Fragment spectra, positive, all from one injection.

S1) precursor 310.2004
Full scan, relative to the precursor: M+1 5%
60.0814:50 C3H10N+ | 85.0288:999 C4H5O2+ | 86.0322:32 | 93.0700:70 C7H9+ |
121.1012:130 C9H13+ (C8H15NO4 lost) | 144.1016:31 | 149.0958:70 C10H13O+ (C7H15NO3 lost) | 251.1270:50 |
292.2013:31 | 310.2009:149 C17H28NO4+ (precursor)
-> Level 3: CAR 10:3 | C17H27NO4 | [M+H]+. Elutes at 10.5 min. Energy setting: 30.

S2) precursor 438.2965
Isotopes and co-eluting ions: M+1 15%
95.0867:34 | 97.0287:37 | 155.0098:38 C3H8O5P+ | 266.2839:999 C18H36N+ (C3H9O6P lost) |
267.2845:39 | 284.2945:302 C18H38NO+ (C3H7O5P lost) | 315.9866:35 | 364.2636:61 |
395.9738:37 | 420.2873:50 C21H43NO5P+ (H2O lost)
-> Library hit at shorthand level: LPE O-16:1 | C21H44NO6P | [M+H]+. Double-bond position and branching are not determined. Class: ether lysophosphatidylethanolamine. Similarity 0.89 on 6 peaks. Elutes at 10.6 min. Energy setting: 30.

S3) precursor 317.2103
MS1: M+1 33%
55.0550:174 C4H7+ | 60.0451:156 | 83.0495:217 C5H7O+ | 101.0599:999 C5H9O2+ |
111.0442:660 C6H7O2+ | 117.0701:165 C9H9+ | 119.0856:121 C9H11+ (C11H18O3 lost) | 121.0648:692 C8H9O+ (C12H20O2 lost) |
129.0545:598 C6H9O3+ (C14H20 lost) | 131.0853:125 C10H11+ (C10H18O3 lost) | 133.1010:111 C10H13+ (C10H16O3 lost) | 147.0650:148 |
163.0749:124 C10H11O2+ (C10H18O lost) | 169.1011:104 C13H13+ (C7H16O3 lost) | 173.1324:263 C13H17+ (C7H12O3 lost) | 181.0857:467 C10H13O3+ (C10H16 lost) |
183.1166:96 C14H15+ (C6H14O3 lost) | 189.1635:352 C14H21+ (C6H8O3 lost) | 215.1427:233 C15H19O+ (C5H10O2 lost) | 253.1955:130 C19H25+ (CH2O2 + H2O lost) |
299.1999:139 C20H27O2+ (H2O lost) | 317.2116:173 C20H29O3+ (precursor)
-> Ion formula C20H29O3+; adduct and structure open. Estimated probability 1.00. Elutes at 10.6 min. Energy setting: 30.
Possible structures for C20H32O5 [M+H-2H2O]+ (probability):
30% PGI2, CCCCCC(O)C=CC1C(O)CC2OC(=CCCCC(=O)O)CC21
70% not listed

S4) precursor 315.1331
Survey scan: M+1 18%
134.0599:35 | 152.0704:56 C8H10NO2+ (C9H9NO2 lost) | 186.0914:29 | 227.1174:999 C14H15N2O+ (C3H4O3 lost) |
228.1210:91 | 241.1330:48 C15H17N2O+ (C2H2O3 lost) | 242.1170:27 | 251.1179:46 C16H15N2O+ (CH2O2 + H2O lost) |
253.1332:139 C16H17N2O+ (CH2O3 lost) | 255.1125:600 C15H15N2O2+ (C2H4O2 lost) | 256.1153:59 | 259.1437:24 |
269.1281:503 C16H17N2O2+ (CH2O2 lost) | 270.1342:48 | 287.1386:466 C16H19N2O3+ (CO lost) | 288.1425:48 |
297.1229:110 C17H17N2O3+ (H2O lost)
-> Likely formula C17H18N2O4 ([M+H]+, ion C17H19N2O4+). Class: Tetrapyrroles and derivatives. Estimated probability 0.81. Elutes at 10.5 min. Energy setting: 30.
Possible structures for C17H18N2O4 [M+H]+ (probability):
27% C=CC1=C(C)C(=O)NC1=Cc1[nH]c(C=O)c(CCC(=O)O)c1C
6% C=CC1=C(C)C(=Cc2[nH]c(C=O)c(CCC(=O)O)c2C)NC1=O
67% not listed

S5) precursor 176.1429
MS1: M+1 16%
104.0708:24 | 120.0808:999 C8H10N+ (C4H8 lost) | 121.0842:56 | 125.0024:53 |
130.0649:29 | 136.0616:31 | 145.0282:24 | 146.9611:24 |
148.0964:75 | 176.1431:523 C12H18N+ (precursor)
-> Ion formula C12H18N+; adduct and structure open. Estimated probability 1.00. Elutes at 10.6 min. Energy setting: 30.

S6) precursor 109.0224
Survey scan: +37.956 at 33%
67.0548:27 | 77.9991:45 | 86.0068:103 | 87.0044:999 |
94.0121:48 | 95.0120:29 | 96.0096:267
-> No confident match or formula. Elutes at 10.8 min. Energy setting: 30.

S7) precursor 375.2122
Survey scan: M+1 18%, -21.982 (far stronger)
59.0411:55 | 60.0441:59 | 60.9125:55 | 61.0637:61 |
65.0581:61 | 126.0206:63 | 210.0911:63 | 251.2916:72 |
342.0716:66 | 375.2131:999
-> Unassigned. Elutes at 10.7 min. Energy setting: 30.

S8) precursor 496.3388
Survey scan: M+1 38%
86.0967:61 C5H12N+ | 104.1073:40 | 184.0732:999 C5H15NO4P+ | 185.0771:34
-> lysophosphatidylcholine; LPC 16:0; C24H50NO7P; [M+H]+. Elutes at 10.4 min. Energy setting: 30.

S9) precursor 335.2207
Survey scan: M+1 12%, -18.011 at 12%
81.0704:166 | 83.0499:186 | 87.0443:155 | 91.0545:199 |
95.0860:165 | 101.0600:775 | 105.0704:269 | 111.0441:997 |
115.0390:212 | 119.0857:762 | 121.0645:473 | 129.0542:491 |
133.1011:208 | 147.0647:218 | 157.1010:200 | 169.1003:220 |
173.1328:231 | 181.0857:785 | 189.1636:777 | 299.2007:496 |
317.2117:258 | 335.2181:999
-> Unknown. Elutes at 10.6 min. Energy setting: 30.

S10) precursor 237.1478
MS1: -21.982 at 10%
91.0546:61 C7H7+ (C7H14O3 lost) | 104.0710:40 | 107.0857:74 C8H11+ (C6H10O3 lost) | 131.0854:962 C10H11+ (C4H10O3 lost) |
132.0890:52 | 135.0803:404 C9H11O+ (C5H10O2 lost) | 143.9743:23 | 149.9608:20 |
167.9937:35 | 172.9772:132 | 177.0545:22 | 177.1276:61 C12H17O+ (C2H4O2 lost) |
181.0857:999 C10H13O3+ (C4H8 lost) | 182.0892:51 | 190.9869:75 | 222.1404:64
-> Ion formula C14H21O3+; adduct and structure open. Estimated probability 0.99. Elutes at 10.7 min. Energy setting: 30.

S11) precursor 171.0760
72.0449:211 C3H6NO+ (C4H5NO2 lost) | 83.0858:49 C6H11+ (CN2O3 lost) | 84.0448:592 C4H6NO+ (C3H5NO2 lost) | 89.0713:466 C3H9N2O+ (C4H2O2 lost) |
97.0079:20 | 125.9610:28 | 128.9509:21 | 130.0498:999 C5H8NO3+ (C2H3N lost) |
130.9661:32 | 131.0532:32 | 146.9612:32 | 148.0182:50 |
148.9768:161
-> Ion formula C7H11N2O3+; adduct and structure open. Class: Carboxylic acids and derivatives. Estimated probability 1.00. Elutes at 10.6 min. Energy setting: 30.
Possible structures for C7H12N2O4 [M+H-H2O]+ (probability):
30% Aceglutamide, CC(=O)NC(CCC(N)=O)C(=O)O
70% not listed

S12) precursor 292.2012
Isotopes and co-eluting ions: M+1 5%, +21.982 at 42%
57.0705:47 C4H9+ | 125.0714:9 C6H9N2O+ (C10H17NO lost) | 126.0548:19 C6H8NO2+ (C10H18N2 lost) | 149.0965:6 |
208.1435:20 | 209.1282:182 C11H17N2O2+ (C5H9N lost) | 210.1306:21 | 218.1281:72 C12H16N3O+ (C4H10O lost) |
273.1844:7 | 274.1911:23 C16H24N3O+ (H2O lost) | 275.1976:5 | 292.2014:999 C16H26N3O2+ (precursor)
-> Likely formula C16H25N3O2 ([M+H]+, ion C16H26N3O2+). Class: Organonitrogen compounds. Estimated probability 0.99. Elutes at 10.5 min. Energy setting: 30.

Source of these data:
Source: Mus musculus
MS platform: Thermo Q Exactive Orbitrap
Treatment: unilateral ischemia-reperfusion (UIR)
Time: day 21 after surgery
Method: positive mode
Strain: C57BL/6
Material: kidney
Run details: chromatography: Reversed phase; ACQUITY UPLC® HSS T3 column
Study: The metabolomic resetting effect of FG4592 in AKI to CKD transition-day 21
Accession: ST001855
